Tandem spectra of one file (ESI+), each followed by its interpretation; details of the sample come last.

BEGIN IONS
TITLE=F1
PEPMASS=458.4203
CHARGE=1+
95.086 27 C7H11+
98.097 157 C6H12N+
114.091 37 C6H12NO+
116.107 64 C6H14NO+
156.138 186 C9H18NO+
174.149 357 C9H20NO2+
175.152 33
325.311 68 C21H41O2+
456.405 38
458.420 999 C27H56NO4+ (precursor)
END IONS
Likely formula C27H55NO4 ([M+H]+, ion C27H56NO4+). (p = 0.90). Eluted at 860 s.
Chance of each structure for C27H55NO4 [M+H]+: CCCCCCCCCCCCCCCCCC(=O)OC(C)CN(CC(C)O)CC(C)O (in silico) 10% | something else 90%

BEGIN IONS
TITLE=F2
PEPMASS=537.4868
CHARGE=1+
81.070 87 C6H9+
83.085 102 C6H11+
95.086 139 C7H11+
97.101 107 C7H13+
109.101 110 C8H13+
121.101 99 C9H13+
135.117 137 C10H15+
149.132 96 C11H17+
233.226 213 C17H29+
251.237 999 C17H31O+
252.240 177
269.247 732 C17H33O2+
270.251 115
519.478 93 C34H63O3+
END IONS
The ion is C34H65O4+. Likely class: Fatty Acyls. (p = 1.00). Eluted at 876 s.

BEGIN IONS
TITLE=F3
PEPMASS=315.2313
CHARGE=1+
91.054 149 C7H7+
93.070 71 C7H9+
105.070 104 C8H9+
119.085 88 C9H11+
121.064 89 C8H9O+
133.101 229 C10H13+
135.080 114 C9H11O+
149.096 120 C10H13O+
161.095 77 C11H13O+
163.111 88 C11H15O+
199.148 110 C15H19+
217.158 238 C15H21O+
297.221 247 C21H29O+
315.231 999 C21H31O2+ (precursor)
END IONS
The ion is C21H31O2+. (p = 1.00). Eluted at 877 s.

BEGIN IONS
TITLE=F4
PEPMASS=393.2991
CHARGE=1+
91.054 138 C7H7+
93.070 120 C7H9+
133.101 216 C10H13+
149.096 212 C10H13O+
163.111 176 C11H15O+
165.127 263 C11H17O+
181.122 187 C11H17O2+
217.158 187 C15H21O+
297.221 171 C21H29O+
315.231 999 C21H31O2+
316.235 219
333.242 499 C21H33O3+
375.289 589 C24H39O3+
376.292 158
END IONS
The ion is C24H41O4+. (p = 0.97). Eluted at 878 s.

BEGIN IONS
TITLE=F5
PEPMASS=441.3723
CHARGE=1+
105.070 61 C8H9+
107.085 102 C8H11+
109.101 90 C8H13+
121.100 107 C9H13+
123.116 130 C9H15+
145.100 79 C11H13+
159.117 122 C12H15+
173.133 60 C13H17+
199.148 61 C15H19+
285.220 59 C20H29O+
409.346 999 C29H45O+
410.351 336
411.353 57
441.372 158 C30H49O2+ (precursor)
END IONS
The ion is C30H49O2+. (p = 0.99). Eluted at 879 s.

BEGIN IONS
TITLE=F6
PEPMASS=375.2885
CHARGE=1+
81.070 102 C6H9+
93.070 110 C7H9+
97.065 128 C6H9O+
105.070 99 C8H9+
109.065 140 C7H9O+
119.085 91 C9H11+
121.065 394 C8H9O+
163.111 445 C11H15O+
165.127 158 C11H17O+
181.122 160 C11H17O2+
315.232 152 C21H31O2+
333.242 551 C21H33O3+
334.246 115
375.289 999 C24H39O3+ (precursor)
END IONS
Tentative composition C24H39O3+. (p = 0.89). Eluted at 886 s.

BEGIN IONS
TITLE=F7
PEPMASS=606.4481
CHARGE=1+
86.097 82 C5H12N+
104.107 398 C5H14NO+
105.110 33
109.101 33
125.000 73 C2H6O4P+
129.055 29
184.073 999 C5H15NO4P+
185.077 71
449.399 160 C29H53O3+
450.402 43
604.435 75
606.450 624 C32H65NO7P+ (precursor)
END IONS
lysophosphatidylcholine; LPC 24:1; C32H64NO7P; [M+H]+. Eluted at 913 s.

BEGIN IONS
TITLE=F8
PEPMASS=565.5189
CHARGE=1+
83.086 86 C6H11+
95.086 126 C7H11+
97.101 120 C7H13+
109.101 88 C8H13+
121.101 122 C9H13+
135.117 120 C10H15+
149.132 114 C11H17+
247.242 189 C18H31+
265.252 999 C18H33O+
266.255 169
283.263 814 C18H35O2+
284.266 184
529.498 133 C36H65O2+
547.507 97 C36H67O3+
END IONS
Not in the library, but it fragments like DG 36:2 offset by -56.0262 = -C3H4O. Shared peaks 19, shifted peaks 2. Formula C36H68O4, [M+H]+. The scaffold is a hypothesis. Eluted at 928 s.

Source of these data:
Organism: Pseudoceratina (sponge)
Method: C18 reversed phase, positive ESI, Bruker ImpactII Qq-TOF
Extract: dichloromethane-methanol (1:1)
Material: frozen sponge tissue
Dataset: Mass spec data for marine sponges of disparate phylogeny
